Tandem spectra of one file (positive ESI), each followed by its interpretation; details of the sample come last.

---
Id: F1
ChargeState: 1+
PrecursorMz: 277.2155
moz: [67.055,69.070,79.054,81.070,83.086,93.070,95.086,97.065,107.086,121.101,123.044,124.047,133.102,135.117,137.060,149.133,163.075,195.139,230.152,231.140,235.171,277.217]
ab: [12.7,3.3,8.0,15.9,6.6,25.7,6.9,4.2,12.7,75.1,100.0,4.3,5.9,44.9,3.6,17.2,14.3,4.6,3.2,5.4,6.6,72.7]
ann: ["C5H7+",null,"C6H7+","C6H9+","C6H11+","C7H9+","C7H11+","C6H9O+","C8H11+","C9H13+","C7H7O2+",null,"C10H13+","C10H15+",null,"C11H17+","C10H11O2+",null,null,null,null,"C18H29O2+ precursor"]
-> Composition C18H29O2+; not identified further. Confidence 1.00. Retention 304 s.

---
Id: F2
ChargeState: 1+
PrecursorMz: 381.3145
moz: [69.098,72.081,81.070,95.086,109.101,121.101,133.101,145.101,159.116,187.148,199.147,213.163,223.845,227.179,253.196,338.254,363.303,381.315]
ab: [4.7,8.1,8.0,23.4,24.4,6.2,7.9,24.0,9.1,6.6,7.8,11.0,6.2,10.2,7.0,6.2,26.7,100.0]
ann: [null,null,"C6H9+","C7H11+","C8H13+","C9H13+","C10H13+","C11H13+","C12H15+","C14H19+","C15H19+","C16H21+",null,"C17H23+","C19H25+",null,"C27H39+ loss of H2O","C27H41O+ precursor"]
-> Composition C27H41O+; not identified further. Class: Steroids and steroid derivatives. Confidence 0.99. Retention 304 s.
Structure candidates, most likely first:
0.08 Secalciferol, C=C1CCC(O)CC1=CC=C1CCCC2(C)C1CCC2C(C)CCC(O)C(C)(C)O as [M+H-2H2O]+
0.05 C=C(C)CC=CC(C)C1CCC2C3=CC=C4CC(O)CCC4(C)C3CCC21C as [M+H]+
0.04 CC(C=CC1CC1C)C1CCC2C3=CC=C4CC(O)CCC4(C)C3CCC21C as [M+H]+
0.83 something else

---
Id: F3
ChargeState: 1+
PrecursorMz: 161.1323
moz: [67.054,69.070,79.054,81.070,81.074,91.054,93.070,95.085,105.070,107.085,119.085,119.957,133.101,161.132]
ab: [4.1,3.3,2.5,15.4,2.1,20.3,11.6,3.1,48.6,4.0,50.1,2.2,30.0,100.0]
ann: ["C5H7+ loss of C7H10","C5H9+ loss of C7H8","C6H7+ loss of C6H10","C6H9+ loss of C6H8",null,"C7H7+ loss of C5H10","C7H9+ loss of C5H8","C7H11+ loss of C5H6","C8H9+ loss of C4H8","C8H11+ loss of C4H6","C9H11+ loss of C3H6",null,"C10H13+ loss of C2H4","C12H17+ precursor"]
-> Composition C12H17+; not identified further. Confidence 0.99. Retention 305 s.

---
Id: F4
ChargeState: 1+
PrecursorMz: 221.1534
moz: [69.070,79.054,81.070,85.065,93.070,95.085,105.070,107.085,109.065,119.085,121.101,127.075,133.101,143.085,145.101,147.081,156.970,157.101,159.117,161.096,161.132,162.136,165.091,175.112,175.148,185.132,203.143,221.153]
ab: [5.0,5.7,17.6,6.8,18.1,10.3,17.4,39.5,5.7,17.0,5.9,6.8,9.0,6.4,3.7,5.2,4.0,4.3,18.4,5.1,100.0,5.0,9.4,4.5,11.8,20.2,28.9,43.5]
ann: ["C5H9+","C6H7+","C6H9+","C5H9O+","C7H9+","C7H11+","C8H9+","C8H11+","C7H9O+","C9H11+","C9H13+","C7H11O2+ loss of C7H10","C10H13+ loss of C4H8O2","C11H11+ loss of C3H10O2",null,"C10H11O+ loss of C4H10O",null,"C12H13+ loss of C2H8O2","C12H15+ loss of C2H6O2","C11H13O+ loss of C3H8O","C12H17+ loss of C2H4O2",null,"C10H13O2+ loss of C4H8","C12H15O+ loss of C2H6O","C13H19+ loss of CH2O2","C14H17+ loss of 2 H2O","C14H19O+ loss of H2O","C14H21O2+ precursor"]
-> Composition C14H21O2+; not identified further. Confidence 1.00. Retention 307 s.

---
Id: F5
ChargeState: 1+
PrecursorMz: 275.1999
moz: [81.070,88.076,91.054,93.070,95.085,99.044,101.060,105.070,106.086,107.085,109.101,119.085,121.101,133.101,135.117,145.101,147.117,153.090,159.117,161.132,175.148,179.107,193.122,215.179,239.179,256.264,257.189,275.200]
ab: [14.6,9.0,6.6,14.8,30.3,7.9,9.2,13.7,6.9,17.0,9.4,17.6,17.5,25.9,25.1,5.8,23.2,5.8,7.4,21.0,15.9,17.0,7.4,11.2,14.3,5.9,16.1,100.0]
ann: ["C6H9+",null,"C7H7+","C7H9+","C7H11+","C5H7O2+","C5H9O2+","C8H9+",null,"C8H11+","C8H13+","C9H11+","C9H13+","C10H13+","C10H15+","C11H13+","C11H15+","C9H13O2+","C12H15+","C12H17+","C13H19+","C11H15O2+ loss of C7H12","C12H17O2+ loss of C6H10","C16H23+ loss of C2H4O2","C18H23+ loss of 2 H2O",null,"C18H25O+ loss of H2O","C18H27O2+ precursor"]
-> The ion is best explained as C18H27O2+. Retention 307 s.

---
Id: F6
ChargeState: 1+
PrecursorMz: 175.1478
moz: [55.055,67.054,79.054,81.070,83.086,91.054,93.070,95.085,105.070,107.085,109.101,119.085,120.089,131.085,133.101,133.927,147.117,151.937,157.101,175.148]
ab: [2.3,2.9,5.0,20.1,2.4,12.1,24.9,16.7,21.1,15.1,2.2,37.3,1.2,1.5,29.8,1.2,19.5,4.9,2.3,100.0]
ann: ["C4H7+","C5H7+","C6H7+ loss of C7H12","C6H9+ loss of C7H10","C6H11+ loss of C7H8","C7H7+ loss of C6H12","C7H9+ loss of C6H10","C7H11+ loss of C6H8","C8H9+ loss of C5H10","C8H11+ loss of C5H8","C8H13+ loss of C5H6","C9H11+ loss of C4H8",null,null,"C10H13+ loss of C3H6",null,"C11H15+ loss of C2H4",null,null,"C13H19+ precursor"]
-> Composition C13H19+; not identified further. Confidence 1.00. Retention 307 s.

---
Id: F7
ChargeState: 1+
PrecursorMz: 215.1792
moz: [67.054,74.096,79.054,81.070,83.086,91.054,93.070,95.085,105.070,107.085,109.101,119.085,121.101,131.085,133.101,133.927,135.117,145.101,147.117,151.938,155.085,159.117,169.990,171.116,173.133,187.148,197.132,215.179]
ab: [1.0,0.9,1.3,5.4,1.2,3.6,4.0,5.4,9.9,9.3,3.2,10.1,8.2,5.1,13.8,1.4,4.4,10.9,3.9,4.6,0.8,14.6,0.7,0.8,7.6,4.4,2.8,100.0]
ann: ["C5H7+",null,"C6H7+","C6H9+","C6H11+","C7H7+","C7H9+","C7H11+","C8H9+","C8H11+","C8H13+","C9H11+ loss of C7H12","C9H13+ loss of C7H10","C10H11+ loss of C6H12","C10H13+ loss of C6H10",null,"C10H15+ loss of C6H8","C11H13+ loss of C5H10","C11H15+ loss of C5H8",null,null,"C12H15+ loss of C4H8",null,"C13H15+ loss of C3H8","C13H17+ loss of C3H6","C14H19+ loss of C2H4",null,"C16H23+ precursor"]
-> Composition C16H23+; not identified further. Confidence 1.00. Retention 308 s.

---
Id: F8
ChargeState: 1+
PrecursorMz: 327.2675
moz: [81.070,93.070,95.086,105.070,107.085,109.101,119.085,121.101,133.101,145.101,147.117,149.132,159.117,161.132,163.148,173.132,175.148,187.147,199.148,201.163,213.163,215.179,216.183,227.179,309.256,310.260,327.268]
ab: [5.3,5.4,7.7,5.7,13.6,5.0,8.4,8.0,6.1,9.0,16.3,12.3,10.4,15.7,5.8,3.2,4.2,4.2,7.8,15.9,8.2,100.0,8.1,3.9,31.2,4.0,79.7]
ann: ["C6H9+","C7H9+","C7H11+","C8H9+","C8H11+","C8H13+","C9H11+","C9H13+","C10H13+","C11H13+","C11H15+","C11H17+","C12H15+","C12H17+","C12H19+",null,"C13H19+","C14H19+","C15H19+","C15H21+","C16H21+","C16H23+",null,null,"C23H33+ loss of H2O",null,"C23H35O+ precursor"]
-> Composition C23H35O+; not identified further. Class: Steroids and steroid derivatives. Confidence 1.00. Retention 308 s.

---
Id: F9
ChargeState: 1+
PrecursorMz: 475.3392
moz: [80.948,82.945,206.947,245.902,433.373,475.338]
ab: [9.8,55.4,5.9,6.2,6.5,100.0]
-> Unknown. Retention 308 s.

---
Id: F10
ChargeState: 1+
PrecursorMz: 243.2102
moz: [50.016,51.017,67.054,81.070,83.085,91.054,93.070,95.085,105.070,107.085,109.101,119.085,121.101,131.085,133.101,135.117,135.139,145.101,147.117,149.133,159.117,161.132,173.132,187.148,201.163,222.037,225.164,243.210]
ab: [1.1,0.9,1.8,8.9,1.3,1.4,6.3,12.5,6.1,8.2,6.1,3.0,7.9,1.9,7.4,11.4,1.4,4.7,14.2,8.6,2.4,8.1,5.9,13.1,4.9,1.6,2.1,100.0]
ann: [null,null,"C5H7+","C6H9+","C6H11+","C7H7+","C7H9+","C7H11+","C8H9+","C8H11+","C8H13+","C9H11+","C9H13+","C10H11+","C10H13+","C10H15+",null,"C11H13+ loss of C7H14","C11H15+ loss of C7H12","C11H17+ loss of C7H10","C12H15+ loss of C6H12","C12H17+ loss of C6H10","C13H17+ loss of C5H10","C14H19+ loss of C4H8","C15H21+ loss of C3H6",null,null,"C18H27+ precursor"]
-> Composition C18H27+; not identified further. Confidence 1.00. Retention 309 s.

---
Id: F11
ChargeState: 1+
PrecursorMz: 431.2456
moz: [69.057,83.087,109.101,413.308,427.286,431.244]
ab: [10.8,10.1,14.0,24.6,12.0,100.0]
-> Unknown. Retention 309 s.

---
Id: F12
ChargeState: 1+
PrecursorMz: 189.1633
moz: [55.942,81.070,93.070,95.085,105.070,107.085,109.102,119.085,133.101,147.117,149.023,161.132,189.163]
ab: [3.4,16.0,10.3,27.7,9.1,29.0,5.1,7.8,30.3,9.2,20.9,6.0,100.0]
ann: [null,"C6H9+","C7H9+ loss of C7H12","C7H11+ loss of C7H10","C8H9+ loss of C6H12","C8H11+ loss of C6H10","C8H13+ loss of C6H8","C9H11+ loss of C5H10","C10H13+ loss of C4H8","C11H15+ loss of C3H6",null,"C12H17+ loss of C2H4","C14H21+ precursor"]
-> Composition C14H21+; not identified further. Confidence 1.00. Retention 310 s.

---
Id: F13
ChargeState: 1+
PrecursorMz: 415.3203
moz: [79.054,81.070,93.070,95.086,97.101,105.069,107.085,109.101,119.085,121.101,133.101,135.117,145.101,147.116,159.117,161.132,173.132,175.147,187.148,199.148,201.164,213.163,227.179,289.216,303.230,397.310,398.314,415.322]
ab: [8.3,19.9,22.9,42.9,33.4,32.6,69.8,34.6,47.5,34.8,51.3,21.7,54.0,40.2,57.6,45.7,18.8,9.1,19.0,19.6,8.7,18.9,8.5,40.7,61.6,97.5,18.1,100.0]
ann: ["C6H7+","C6H9+","C7H9+","C7H11+","C7H13+","C8H9+","C8H11+","C8H13+","C9H11+","C9H13+","C10H13+","C10H15+","C11H13+","C11H15+","C12H15+","C12H17+","C13H17+","C13H19+","C14H19+","C15H19+","C15H21+","C16H21+","C17H23+","C19H29O2+","C20H31O2+","C27H41O2+ loss of H2O",null,"C27H43O3+ precursor"]
-> Composition C27H43O3+; not identified further. Class: Steroids and steroid derivatives. Confidence 1.00. Retention 317 s.

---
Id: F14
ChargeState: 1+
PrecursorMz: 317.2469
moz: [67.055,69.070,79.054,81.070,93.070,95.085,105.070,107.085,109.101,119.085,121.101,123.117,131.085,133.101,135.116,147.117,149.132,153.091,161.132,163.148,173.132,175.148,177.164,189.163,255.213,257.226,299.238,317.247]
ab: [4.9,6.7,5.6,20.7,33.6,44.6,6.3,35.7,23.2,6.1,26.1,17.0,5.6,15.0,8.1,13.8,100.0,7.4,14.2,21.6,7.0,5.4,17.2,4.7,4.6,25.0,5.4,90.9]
ann: ["C5H7+","C5H9+","C6H7+","C6H9+","C7H9+","C7H11+","C8H9+","C8H11+","C8H13+","C9H11+","C9H13+","C9H15+","C10H11+","C10H13+","C10H15+","C11H15+","C11H17+","C9H13O2+","C12H17+","C12H19+","C13H17+","C13H19+","C13H21+","C14H21+",null,"C19H29+ loss of C2H4O2",null,"C21H33O2+ precursor"]
-> Composition C21H33O2+; not identified further. Confidence 1.00. Retention 318 s.

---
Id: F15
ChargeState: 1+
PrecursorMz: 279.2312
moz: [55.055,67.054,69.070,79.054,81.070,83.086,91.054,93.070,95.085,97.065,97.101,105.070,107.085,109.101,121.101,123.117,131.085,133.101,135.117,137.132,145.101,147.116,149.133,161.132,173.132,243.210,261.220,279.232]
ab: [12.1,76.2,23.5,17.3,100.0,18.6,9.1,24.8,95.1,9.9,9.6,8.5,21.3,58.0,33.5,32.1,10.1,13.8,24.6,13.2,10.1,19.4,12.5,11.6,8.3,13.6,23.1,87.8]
ann: ["C4H7+","C5H7+","C5H9+","C6H7+","C6H9+","C6H11+","C7H7+","C7H9+","C7H11+","C6H9O+","C7H13+","C8H9+","C8H11+","C8H13+","C9H13+","C9H15+","C10H11+","C10H13+","C10H15+","C10H17+","C11H13+","C11H15+","C11H17+","C12H17+",null,"C18H27+ loss of 2 H2O","C18H29O+ loss of H2O","C18H31O2+ precursor"]
-> Composition C18H31O2+; not identified further. Class: Fatty Acyls. Confidence 1.00. Retention 318 s.

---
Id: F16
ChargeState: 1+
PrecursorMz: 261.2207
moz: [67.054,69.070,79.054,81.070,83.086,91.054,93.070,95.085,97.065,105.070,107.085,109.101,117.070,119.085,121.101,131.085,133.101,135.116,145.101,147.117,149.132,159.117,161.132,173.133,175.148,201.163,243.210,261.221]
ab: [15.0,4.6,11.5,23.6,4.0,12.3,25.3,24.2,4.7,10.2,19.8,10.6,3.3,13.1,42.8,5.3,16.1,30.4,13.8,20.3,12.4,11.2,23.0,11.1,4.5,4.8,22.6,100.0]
ann: ["C5H7+","C5H9+","C6H7+","C6H9+","C6H11+","C7H7+","C7H9+","C7H11+","C6H9O+","C8H9+","C8H11+","C8H13+","C9H9+","C9H11+","C9H13+","C10H11+","C10H13+","C10H15+","C11H13+","C11H15+","C11H17+","C12H15+","C12H17+","C13H17+ loss of C5H12O","C13H19+ loss of C5H10O","C15H21+ loss of C3H8O","C18H27+ loss of H2O","C18H29O+ precursor"]
-> Composition C18H29O+; not identified further. Confidence 1.00. Retention 320 s.

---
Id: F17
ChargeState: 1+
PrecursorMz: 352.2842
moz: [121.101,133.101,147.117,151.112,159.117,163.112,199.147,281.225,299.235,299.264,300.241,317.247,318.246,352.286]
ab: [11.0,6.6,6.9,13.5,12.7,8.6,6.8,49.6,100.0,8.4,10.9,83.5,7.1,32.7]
ann: ["C9H13+","C10H13+","C11H15+","C10H15O+","C12H15+","C11H15O+",null,"C21H29+ loss of H9NO3","C21H31O+ loss of 2 H2O + NH3",null,null,"C21H33O2+ loss of H2O + NH3",null,"C21H38NO3+ precursor"]
-> Composition C21H38NO3+; not identified further. Class: Steroids and steroid derivatives. Confidence 1.00. Retention 320 s.
Structure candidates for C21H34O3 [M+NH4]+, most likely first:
0.43 CC(=O)C1CCC2C3CC(O)C4CC(O)CCC4(C)C3CCC12C
0.23 5alpha-pregnan-3alpha,11beta-diol-20-one, CC(=O)C1CCC2C3CCC4CC(O)CCC4(C)C3C(O)CC12C
0.05 3alpha,12alpha-Dihydroxy-5beta-pregnan-20-one, CC(=O)C1CCC2C3CCC4CC(O)CCC4(C)C3CC(O)C12C
0.03 3beta,14beta-dihydroxy-5beta-pregnane-20-one, CC(=O)C1CCC2(O)C3CCC4CC(O)CCC4(C)C3CCC12C
0.03 CC(=O)C1CCC2C3C(O)CC4CC(O)CCC4(C)C3CCC12C
0.23 something else

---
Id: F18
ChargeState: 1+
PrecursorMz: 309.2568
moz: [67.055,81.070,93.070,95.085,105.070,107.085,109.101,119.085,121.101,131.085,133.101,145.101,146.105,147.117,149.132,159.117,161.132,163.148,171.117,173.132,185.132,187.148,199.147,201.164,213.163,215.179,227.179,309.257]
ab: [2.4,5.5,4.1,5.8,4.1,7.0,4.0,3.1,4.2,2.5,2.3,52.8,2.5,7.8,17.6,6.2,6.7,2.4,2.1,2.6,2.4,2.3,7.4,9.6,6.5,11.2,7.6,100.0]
ann: ["C5H7+","C6H9+","C7H9+","C7H11+","C8H9+","C8H11+","C8H13+","C9H11+","C9H13+","C10H11+","C10H13+","C11H13+",null,"C11H15+","C11H17+","C12H15+","C12H17+","C12H19+","C13H15+","C13H17+","C14H17+","C14H19+","C15H19+","C15H21+","C16H21+ loss of C7H12","C16H23+ loss of C7H10","C17H23+ loss of C6H10","C23H33+ precursor"]
-> Composition C23H33+; not identified further. May be an in-source fragment. Confidence 0.98. Retention 326 s.

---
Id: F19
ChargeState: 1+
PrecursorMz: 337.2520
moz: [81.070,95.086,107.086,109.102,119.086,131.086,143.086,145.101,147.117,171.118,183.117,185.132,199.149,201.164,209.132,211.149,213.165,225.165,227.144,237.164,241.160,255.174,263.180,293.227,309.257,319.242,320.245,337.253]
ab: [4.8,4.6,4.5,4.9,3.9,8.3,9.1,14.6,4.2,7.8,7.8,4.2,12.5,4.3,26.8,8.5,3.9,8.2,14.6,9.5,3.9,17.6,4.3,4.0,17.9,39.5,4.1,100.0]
ann: ["C6H9+","C7H11+","C8H11+","C8H13+","C9H11+","C10H11+","C11H11+","C11H13+","C11H15+","C13H15+","C14H15+","C14H17+",null,"C15H21+","C16H17+",null,"C16H21+",null,null,"C18H21+","C17H21O+ loss of C7H12","C18H23O+ loss of C6H10",null,"C22H29+ loss of C2H4O","C23H33+ loss of CO","C24H31+ loss of H2O",null,"C24H33O+ precursor"]
-> Composition C24H33O+; not identified further. Confidence 0.90. Retention 326 s.

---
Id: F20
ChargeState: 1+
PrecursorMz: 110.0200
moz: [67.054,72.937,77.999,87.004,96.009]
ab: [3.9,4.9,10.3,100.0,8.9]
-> Unassigned. Retention 333 s.

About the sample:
Source: Rattus norvegicus
MS platform: Q Exactive
Study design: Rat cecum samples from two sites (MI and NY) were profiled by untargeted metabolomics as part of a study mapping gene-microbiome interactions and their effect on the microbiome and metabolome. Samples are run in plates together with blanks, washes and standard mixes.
This injection: extract: 50% MeOH; setting: site NY; material: cecum; method: C18 reverse phase, positive mode, Q Exactive
Title: CMI - SEED - Cecum Metabolomics
Accession: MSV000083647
